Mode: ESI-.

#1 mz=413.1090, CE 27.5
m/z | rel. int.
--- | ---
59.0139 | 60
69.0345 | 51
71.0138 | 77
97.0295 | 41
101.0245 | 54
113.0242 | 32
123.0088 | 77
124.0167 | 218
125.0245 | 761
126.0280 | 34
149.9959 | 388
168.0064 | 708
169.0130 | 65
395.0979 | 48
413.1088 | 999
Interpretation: Likely formula C18H22O11 ([M-H]-, ion C18H21O11-).
Assigned peaks: 413.1088 = C18H21O11- precursor; 168.0064 = C7H4O5-•; 125.0245 = C6H5O3-; 124.0167 = C6H4O3-•; 113.0242 = C5H5O3-; 101.0245 = C4H5O3-; 97.0295 = C5H5O2-; 71.0138 = C3H3O2-; 69.0345 = C4H5O-; 59.0139 = C2H3O2-

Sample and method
Source given for the study: Laurus nobilis
Mass spectrometer: Q Exactive
Dataset: Reference metabolome of Laurus nobilis, several tissues, redundant spectra removed
